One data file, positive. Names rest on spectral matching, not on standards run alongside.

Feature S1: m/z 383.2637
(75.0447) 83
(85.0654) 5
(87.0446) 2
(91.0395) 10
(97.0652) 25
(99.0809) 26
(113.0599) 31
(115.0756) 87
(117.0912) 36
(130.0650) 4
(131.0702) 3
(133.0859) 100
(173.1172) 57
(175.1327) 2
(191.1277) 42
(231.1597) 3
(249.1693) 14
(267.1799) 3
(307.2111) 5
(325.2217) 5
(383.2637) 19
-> Likely formula C18H38O8 ([M+H]+, ion C18H39O8+). Class: Organooxygen compounds. (p = 0.91). Retention 239 s.
Annotated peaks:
  383.2637 precursor
  325.2217 C15H33O7+
  307.2111 C15H31O6+
  249.1693 C12H25O5+
  191.1277 C9H19O4+
  173.1172 C9H17O3+
  133.0859 C6H13O3+
  117.0912 C6H13O2+
  115.0756 C6H11O2+
  113.0599 C6H9O2+
  99.0809 C6H11O+
  97.0652 C6H9O+
  91.0395 C3H7O3+
  85.0654 C5H9O+
  75.0447 C3H7O2+

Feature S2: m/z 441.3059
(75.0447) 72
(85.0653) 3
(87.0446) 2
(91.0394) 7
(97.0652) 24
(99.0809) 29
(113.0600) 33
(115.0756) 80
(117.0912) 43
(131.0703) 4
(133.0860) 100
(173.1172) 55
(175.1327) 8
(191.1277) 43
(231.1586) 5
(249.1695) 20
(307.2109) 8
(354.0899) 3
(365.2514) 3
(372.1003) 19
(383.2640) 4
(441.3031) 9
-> Likely formula C21H44O9 ([M+H]+, ion C21H45O9+). (p = 0.98). Retention 267 s.
Annotated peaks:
  441.3031 precursor
  383.2640 C18H39O8+
  307.2109 C15H31O6+
  249.1695 C12H25O5+
  231.1586 C12H23O4+
  191.1277 C9H19O4+
  175.1327 C9H19O3+
  173.1172 C9H17O3+
  133.0860 C6H13O3+
  117.0912 C6H13O2+
  115.0756 C6H11O2+
  113.0600 C6H9O2+
  99.0809 C6H11O+
  97.0652 C6H9O+
  91.0394 C3H7O3+
  75.0447 C3H7O2+

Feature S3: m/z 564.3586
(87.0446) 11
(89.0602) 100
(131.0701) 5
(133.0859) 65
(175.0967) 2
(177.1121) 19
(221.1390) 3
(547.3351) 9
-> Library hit: dodecaethylene glycol; C24H50O13; [M+NH4]+; OCCOCCOCCOCCOCCOCCOCCOCCOCCOCCOCCOCCO. Isomers are not excluded. Retention 219 s.
Annotated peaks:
  547.3351 C24H51O13+
  221.1390 C10H21O5+ (*CCOCCOCCOCCOCCO)
  177.1121 C8H17O4+ (*CCOCCOCCOCCO)
  175.0967 C8H15O4+
  133.0859 C6H13O3+ (*CCOCCOCCO)
  131.0701 C6H11O3+
  89.0602 C4H9O2+ (*CCOCCO)
  87.0446 C4H7O2+

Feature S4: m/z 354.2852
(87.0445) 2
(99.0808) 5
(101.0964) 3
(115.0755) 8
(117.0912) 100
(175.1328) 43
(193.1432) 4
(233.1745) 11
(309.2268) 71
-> Likely formula C17H36O6 ([M+NH4]+, ion C17H40NO6+). Class: Organooxygen compounds. (p = 0.98). Retention 249 s.
Ranked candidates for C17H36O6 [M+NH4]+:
  CCOCC(C)OCC(C)OCC(C)OCC(C)OCC(C)O 0.43
  CCOC(C)COC(C)COC(C)COC(C)COC(C)CO 0.11
  CCOCCCOCCCOCCCOCCCOCCCO (in silico) 0.03
  none of these 0.43
Annotated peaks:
  309.2268 C15H33O6+
  175.1328 C9H19O3+
  117.0912 C6H13O2+
  115.0755 C6H11O2+
  99.0808 C6H11O+

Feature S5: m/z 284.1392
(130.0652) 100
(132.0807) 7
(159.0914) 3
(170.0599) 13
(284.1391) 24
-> Neutral formula C16H17N3O2 ([M+H]+); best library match cyclo(L-Trp-L-Pro), SMILES O=C1NC(Cc2c[nH]c3ccccc23)C(=O)N2CCCC12. Retention 242 s.
Annotated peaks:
  284.1391 precursor
  170.0599 C11H8NO+
  159.0914 C10H11N2+ tryptophan immonium
  132.0807 C9H10N+ (*Cc1c[nH]c2ccccc12)
  130.0652 C9H8N+ indolylmethyl (quinolinium)

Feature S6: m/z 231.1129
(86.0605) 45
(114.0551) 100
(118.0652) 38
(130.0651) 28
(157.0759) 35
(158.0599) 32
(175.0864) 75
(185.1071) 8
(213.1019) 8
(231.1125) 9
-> Composition C13H15N2O2+; not identified further. Class: Indoles and derivatives. (p = 1.00). Retention 255 s.
Annotated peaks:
  231.1125 precursor
  213.1019 C13H13N2O+
  185.1071 C12H13N2+
  175.0864 C10H11N2O+
  158.0599 C10H8NO+
  157.0759 C10H9N2+
  130.0651 C9H8N+
  118.0652 C8H8N+
  114.0551 C5H8NO2+
  86.0605 C4H8NO+

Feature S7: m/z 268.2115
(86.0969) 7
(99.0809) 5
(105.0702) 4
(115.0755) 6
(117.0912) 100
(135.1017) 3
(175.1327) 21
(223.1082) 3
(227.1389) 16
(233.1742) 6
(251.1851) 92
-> Likely formula C12H26O5 ([M+NH4]+, ion C12H30NO5+). (p = 0.98). Retention 225 s.
Ranked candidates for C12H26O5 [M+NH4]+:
  3-[3-[3-(3-hydroxypropoxy)propoxy]propoxy]propan-1-ol, OCCCOCCCOCCCOCCCO 0.22
  CC(O)COCC(C)OC(C)COCC(C)O 0.10
  CC(O)COC(C)COCC(C)OCC(C)O 0.03
  none of these 0.65
Annotated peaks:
  251.1851 C12H27O5+
  233.1742 C12H25O4+
  175.1327 C9H19O3+
  117.0912 C6H13O2+
  115.0755 C6H11O2+
  99.0809 C6H11O+

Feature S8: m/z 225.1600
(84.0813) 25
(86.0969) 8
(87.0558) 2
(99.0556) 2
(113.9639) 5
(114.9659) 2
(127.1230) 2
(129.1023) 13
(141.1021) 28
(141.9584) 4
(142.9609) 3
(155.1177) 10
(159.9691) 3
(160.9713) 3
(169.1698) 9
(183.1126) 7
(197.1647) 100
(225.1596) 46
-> Composition C12H21N2O2+; not identified further. (p = 0.99). Retention 276 s.
Ranked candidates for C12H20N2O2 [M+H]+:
  CC(C)C=C1NC(=O)C(CC(C)C)NC1=O 0.15
  none of these 0.85
Annotated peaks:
  225.1596 precursor
  197.1647 C11H21N2O+
  183.1126 C9H15N2O2+
  169.1698 C10H21N2+
  155.1177 C8H15N2O+
  141.1021 C7H13N2O+
  129.1023 C6H13N2O+
  86.0969 C5H12N+
  84.0813 C5H10N+

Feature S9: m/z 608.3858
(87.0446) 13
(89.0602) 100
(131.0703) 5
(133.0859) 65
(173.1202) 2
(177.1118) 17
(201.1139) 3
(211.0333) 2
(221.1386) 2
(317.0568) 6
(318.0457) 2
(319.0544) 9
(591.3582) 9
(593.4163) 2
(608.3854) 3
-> Level 3: C26H54O14 | [M+NH4]+ | HO-PEG13-OH or isomer | OCCOCCOCCOCCOCCOCCOCCOCCOCCOCCOCCOCCOCCO. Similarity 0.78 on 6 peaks. Retention 224 s.
Annotated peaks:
  608.3854 precursor
  221.1386 C10H21O5+
  177.1118 C8H17O4+
  133.0859 C6H13O3+
  89.0602 C4H9O2+
  87.0446 C4H7O2+

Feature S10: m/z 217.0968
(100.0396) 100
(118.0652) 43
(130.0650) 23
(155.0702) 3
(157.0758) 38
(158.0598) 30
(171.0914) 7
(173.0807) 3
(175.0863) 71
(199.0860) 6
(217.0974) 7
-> Composition C12H13N2O2+; not identified further. (p = 1.00). Retention 228 s.
Annotated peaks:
  217.0974 precursor
  199.0860 C12H11N2O+
  175.0863 C10H11N2O+
  171.0914 C11H11N2+
  158.0598 C10H8NO+
  157.0758 C10H9N2+
  130.0650 C9H8N+
  118.0652 C8H8N+
  100.0396 C4H6NO2+

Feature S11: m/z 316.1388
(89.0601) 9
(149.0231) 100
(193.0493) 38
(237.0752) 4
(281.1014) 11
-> Likely formula C14H18O7 ([M+NH4]+, ion C14H22NO7+). Class: Benzene and substituted derivatives. (p = 1.00). Retention 221 s.
Ranked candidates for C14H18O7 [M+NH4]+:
  4-[2-[2-(2-hydroxyethoxy)ethoxy]ethoxycarbonyl]benzoic acid, O=C(O)c1ccc(C(=O)OCCOCCOCCO)cc1 0.08
  2-[2-[2-(2-hydroxyethoxy)ethoxy]ethoxycarbonyl]benzoic acid, O=C(O)c1ccccc1C(=O)OCCOCCOCCO 0.07
  O=C(OCCO)c1ccccc1C(=O)OCCOCCO (in silico) 0.04
  none of these 0.81
Annotated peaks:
  281.1014 C14H17O6+
  149.0231 C8H5O3+
  89.0601 C4H9O2+

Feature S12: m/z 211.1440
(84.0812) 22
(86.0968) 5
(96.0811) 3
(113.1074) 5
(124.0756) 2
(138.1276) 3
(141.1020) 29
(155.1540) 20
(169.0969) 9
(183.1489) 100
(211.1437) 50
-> Likely formula C11H18N2O2 ([M+H]+, ion C11H19N2O2+). Class: Carboxylic acids and derivatives. (p = 0.95). Retention 241 s.
Ranked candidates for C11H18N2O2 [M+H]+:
  3-(2-methylpropylidene)-6-propan-2-ylpiperazine-2,5-dione, CC(C)C=C1NC(=O)C(C(C)C)NC1=O 0.40
  Cyclo(proline-leucine), CC(C)CC1NC(=O)C2CCCN2C1=O 0.08
  1-(2-methylcyclopropyl)-3-propan-2-ylpiperazine-2,5-dione, CC(C)C1NC(=O)CN(C2CC2C)C1=O 0.04
  none of these 0.48
Annotated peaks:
  211.1437 precursor
  183.1489 C10H19N2O+
  169.0969 C8H13N2O2+
  155.1540 C9H19N2+
  141.1020 C7H13N2O+
  113.1074 C6H13N2+
  86.0968 C5H12N+
  84.0812 C5H10N+

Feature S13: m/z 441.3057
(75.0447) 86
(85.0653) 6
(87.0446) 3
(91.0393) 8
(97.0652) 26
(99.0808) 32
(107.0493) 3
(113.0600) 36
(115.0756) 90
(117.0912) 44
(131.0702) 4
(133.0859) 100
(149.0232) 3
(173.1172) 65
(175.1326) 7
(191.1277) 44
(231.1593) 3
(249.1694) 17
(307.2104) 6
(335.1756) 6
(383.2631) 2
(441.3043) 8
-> Likely formula C21H44O9 ([M+H]+, ion C21H45O9+). (p = 0.98). Retention 256 s.
Annotated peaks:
  441.3043 precursor
  307.2104 C15H31O6+
  249.1694 C12H25O5+
  191.1277 C9H19O4+
  175.1326 C9H19O3+
  173.1172 C9H17O3+
  133.0859 C6H13O3+
  117.0912 C6H13O2+
  115.0756 C6H11O2+
  113.0600 C6H9O2+
  99.0808 C6H11O+
  97.0652 C6H9O+
  91.0393 C3H7O3+
  85.0653 C5H9O+
  75.0447 C3H7O2+

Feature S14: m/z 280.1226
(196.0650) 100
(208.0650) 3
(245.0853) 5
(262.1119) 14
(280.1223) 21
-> Likely formula C12H17N5OS ([M+H]+, ion C12H18N5OS+). (p = 0.97). Retention 268 s.
Ranked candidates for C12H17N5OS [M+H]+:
  CSc1nc(NCC=C(C)CO)c2c(ncn2C)n1 0.19
  CSc1nc(NCC=C(C)CO)c2ncn(C)c2n1 (in silico) 0.06
  CSc1nc(N(C)CC=C(C)CO)c2[nH]cnc2n1 (in silico) 0.04
  none of these 0.71
Annotated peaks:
  280.1223 precursor
  262.1119 C12H16N5S+
  245.0853 C12H13N4S+
  196.0650 C7H10N5S+

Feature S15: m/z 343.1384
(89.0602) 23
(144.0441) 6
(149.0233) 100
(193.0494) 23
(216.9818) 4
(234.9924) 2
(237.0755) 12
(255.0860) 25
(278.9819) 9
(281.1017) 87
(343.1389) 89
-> Likely formula C16H22O8 ([M+H]+, ion C16H23O8+). (p = 0.96). Retention 249 s.
Ranked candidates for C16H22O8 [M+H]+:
  bis[2-(2-hydroxyethoxy)ethyl] benzene-1,3-dicarboxylate, O=C(OCCOCCO)c1cccc(C(=O)OCCOCCO)c1 0.11
  bis[2-(2-hydroxyethoxy)ethyl] benzene-1,4-dicarboxylate, O=C(OCCOCCO)c1ccc(C(=O)OCCOCCO)cc1 0.10
  none of these 0.79
Annotated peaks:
  343.1389 precursor
  281.1017 C14H17O6+
  255.0860 C12H15O6+
  237.0755 C12H13O5+
  193.0494 C10H9O4+
  149.0233 C8H5O3+
  89.0602 C4H9O2+

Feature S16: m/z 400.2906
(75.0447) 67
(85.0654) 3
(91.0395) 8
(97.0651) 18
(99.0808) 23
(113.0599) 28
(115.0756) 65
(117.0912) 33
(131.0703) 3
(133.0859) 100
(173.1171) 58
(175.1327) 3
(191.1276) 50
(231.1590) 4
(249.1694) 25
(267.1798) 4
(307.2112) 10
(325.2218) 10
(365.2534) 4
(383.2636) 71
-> Likely formula C18H38O8 ([M+NH4]+, ion C18H42NO8+). (p = 0.90). Retention 244 s.
Annotated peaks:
  383.2636 C18H39O8+
  325.2218 C15H33O7+
  307.2112 C15H31O6+
  267.1798 C12H27O6+
  191.1276 C9H19O4+
  173.1171 C9H17O3+
  133.0859 C6H13O3+
  117.0912 C6H13O2+
  115.0756 C6H11O2+
  113.0599 C6H9O2+
  99.0808 C6H11O+
  97.0651 C6H9O+
  91.0395 C3H7O3+
  75.0447 C3H7O2+

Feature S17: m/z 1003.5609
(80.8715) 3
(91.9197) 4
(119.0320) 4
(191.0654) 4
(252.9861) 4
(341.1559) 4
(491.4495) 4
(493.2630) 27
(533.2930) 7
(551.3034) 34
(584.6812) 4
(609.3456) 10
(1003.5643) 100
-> Unknown. Retention 268 s.

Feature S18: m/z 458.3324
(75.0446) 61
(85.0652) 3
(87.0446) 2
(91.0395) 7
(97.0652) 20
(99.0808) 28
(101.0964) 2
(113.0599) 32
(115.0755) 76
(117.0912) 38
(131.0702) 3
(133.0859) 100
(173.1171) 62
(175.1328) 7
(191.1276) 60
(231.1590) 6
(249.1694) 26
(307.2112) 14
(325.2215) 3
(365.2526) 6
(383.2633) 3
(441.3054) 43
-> Likely formula C21H44O9 ([M+NH4]+, ion C21H48NO9+). (p = 0.99). Retention 259 s.
Annotated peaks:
  441.3054 C21H45O9+
  365.2526 C18H37O7+
  249.1694 C12H25O5+
  231.1590 C12H23O4+
  191.1276 C9H19O4+
  175.1328 C9H19O3+
  173.1171 C9H17O3+
  133.0859 C6H13O3+
  117.0912 C6H13O2+
  115.0755 C6H11O2+
  113.0599 C6H9O2+
  99.0808 C6H11O+
  97.0652 C6H9O+
  91.0395 C3H7O3+
  75.0446 C3H7O2+

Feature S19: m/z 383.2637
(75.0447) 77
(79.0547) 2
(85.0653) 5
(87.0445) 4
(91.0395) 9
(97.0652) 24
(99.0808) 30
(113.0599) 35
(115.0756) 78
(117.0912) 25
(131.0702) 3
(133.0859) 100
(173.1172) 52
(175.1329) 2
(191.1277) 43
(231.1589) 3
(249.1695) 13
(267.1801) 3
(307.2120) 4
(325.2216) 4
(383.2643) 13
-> Likely formula C18H38O8 ([M+H]+, ion C18H39O8+). Class: Organooxygen compounds. (p = 0.95). Retention 233 s.
Annotated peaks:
  383.2643 precursor
  325.2216 C15H33O7+
  307.2120 C15H31O6+
  249.1695 C12H25O5+
  191.1277 C9H19O4+
  173.1172 C9H17O3+
  133.0859 C6H13O3+
  117.0912 C6H13O2+
  115.0756 C6H11O2+
  113.0599 C6H9O2+
  99.0808 C6H11O+
  97.0652 C6H9O+
  91.0395 C3H7O3+
  85.0653 C5H9O+
  75.0447 C3H7O2+

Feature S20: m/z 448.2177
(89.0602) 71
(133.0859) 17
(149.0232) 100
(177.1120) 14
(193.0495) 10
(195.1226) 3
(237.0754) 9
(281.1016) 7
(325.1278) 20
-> Likely formula C20H30O10 ([M+NH4]+, ion C20H34NO10+). Class: Benzene and substituted derivatives. (p = 0.99). Retention 248 s.
Ranked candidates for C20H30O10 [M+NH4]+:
  O=C(OCCOCCOCCO)c1ccccc1C(=O)OCCOCCOCCO 0.43
  O=C(OCCOCCOCCO)c1ccc(C(=O)OCCOCCOCCO)cc1 0.06
  O=C(OCCOCCO)c1ccccc1C(=O)OCCOCCOCCOCCO (in silico) 0.05
  none of these 0.46
Annotated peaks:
  237.0754 C12H13O5+
  193.0495 C10H9O4+
  177.1120 C8H17O4+
  149.0232 C8H5O3+
  133.0859 C6H13O3+
  89.0602 C4H9O2+

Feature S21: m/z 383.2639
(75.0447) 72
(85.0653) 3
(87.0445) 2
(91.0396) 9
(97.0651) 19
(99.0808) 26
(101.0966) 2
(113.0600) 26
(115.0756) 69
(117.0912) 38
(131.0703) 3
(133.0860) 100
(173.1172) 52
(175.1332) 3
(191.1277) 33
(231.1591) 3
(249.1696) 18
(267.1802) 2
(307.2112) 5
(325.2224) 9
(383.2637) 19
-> Likely formula C18H38O8 ([M+H]+, ion C18H39O8+). Class: Organooxygen compounds. (p = 0.91). Retention 244 s.
Annotated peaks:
  383.2637 precursor
  325.2224 C15H33O7+
  307.2112 C15H31O6+
  249.1696 C12H25O5+
  191.1277 C9H19O4+
  173.1172 C9H17O3+
  133.0860 C6H13O3+
  117.0912 C6H13O2+
  115.0756 C6H11O2+
  113.0600 C6H9O2+
  99.0808 C6H11O+
  97.0651 C6H9O+
  91.0396 C3H7O3+
  75.0447 C3H7O2+

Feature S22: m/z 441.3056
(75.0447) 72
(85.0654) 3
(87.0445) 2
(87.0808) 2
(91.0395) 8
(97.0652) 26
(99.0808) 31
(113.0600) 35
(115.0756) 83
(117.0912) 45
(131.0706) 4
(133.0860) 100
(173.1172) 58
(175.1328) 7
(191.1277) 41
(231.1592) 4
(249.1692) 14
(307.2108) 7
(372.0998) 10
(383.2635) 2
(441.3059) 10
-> Likely formula C21H44O9 ([M+H]+, ion C21H45O9+). Class: Organooxygen compounds. (p = 0.98). Retention 261 s.
Annotated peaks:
  441.3059 precursor
  307.2108 C15H31O6+
  249.1692 C12H25O5+
  191.1277 C9H19O4+
  175.1328 C9H19O3+
  173.1172 C9H17O3+
  133.0860 C6H13O3+
  117.0912 C6H13O2+
  115.0756 C6H11O2+
  113.0600 C6H9O2+
  99.0808 C6H11O+
  97.0652 C6H9O+
  91.0395 C3H7O3+
  75.0447 C3H7O2+

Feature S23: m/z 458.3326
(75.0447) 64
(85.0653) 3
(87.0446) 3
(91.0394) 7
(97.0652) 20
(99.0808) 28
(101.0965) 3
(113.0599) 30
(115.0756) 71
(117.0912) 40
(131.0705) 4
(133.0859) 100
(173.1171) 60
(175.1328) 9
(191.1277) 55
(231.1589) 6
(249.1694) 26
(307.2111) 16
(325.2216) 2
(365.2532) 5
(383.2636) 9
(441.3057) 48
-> Likely formula C21H44O9 ([M+NH4]+, ion C21H48NO9+). Class: Organooxygen compounds. (p = 0.99). Retention 271 s.
Annotated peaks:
  441.3057 C21H45O9+
  383.2636 C18H39O8+
  365.2532 C18H37O7+
  249.1694 C12H25O5+
  231.1589 C12H23O4+
  191.1277 C9H19O4+
  175.1328 C9H19O3+
  173.1171 C9H17O3+
  133.0859 C6H13O3+
  117.0912 C6H13O2+
  115.0756 C6H11O2+
  113.0599 C6H9O2+
  99.0808 C6H11O+
  97.0652 C6H9O+
  91.0394 C3H7O3+
  75.0447 C3H7O2+

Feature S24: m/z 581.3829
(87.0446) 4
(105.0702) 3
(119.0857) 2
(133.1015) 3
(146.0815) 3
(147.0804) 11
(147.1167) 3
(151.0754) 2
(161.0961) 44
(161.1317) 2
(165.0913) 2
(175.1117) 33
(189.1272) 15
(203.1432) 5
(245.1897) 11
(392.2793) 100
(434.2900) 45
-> Unassigned. Retention 234 s.

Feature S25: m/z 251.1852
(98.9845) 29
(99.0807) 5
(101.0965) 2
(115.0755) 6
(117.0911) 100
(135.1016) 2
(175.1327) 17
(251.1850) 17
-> Likely formula C12H26O5 ([M+H]+, ion C12H27O5+). (p = 0.99). Retention 217 s.
Ranked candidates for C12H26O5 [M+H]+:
  CC(O)COC(C)COCC(C)OCC(C)O 0.13
  Tetrapropylene glycol, CC(O)COC(C)COC(C)COC(C)CO 0.11
  CC(O)COCC(C)OC(C)COCC(C)O 0.10
  none of these 0.66
Annotated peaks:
  251.1850 precursor
  175.1327 C9H19O3+
  117.0911 C6H13O2+
  115.0755 C6H11O2+
  99.0807 C6H11O+

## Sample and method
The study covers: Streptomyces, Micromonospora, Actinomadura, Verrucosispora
Acquired on: Q Exactive
Preparation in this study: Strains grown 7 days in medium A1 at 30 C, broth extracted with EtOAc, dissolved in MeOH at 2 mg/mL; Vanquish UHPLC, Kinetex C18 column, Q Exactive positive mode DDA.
Method: Q Exactive, C18, positive mode
Extract: ethyl acetate
Time: 7 days
Medium: medium A1
Strain: PTE-003
Material: bacterial culture crude extract
Project: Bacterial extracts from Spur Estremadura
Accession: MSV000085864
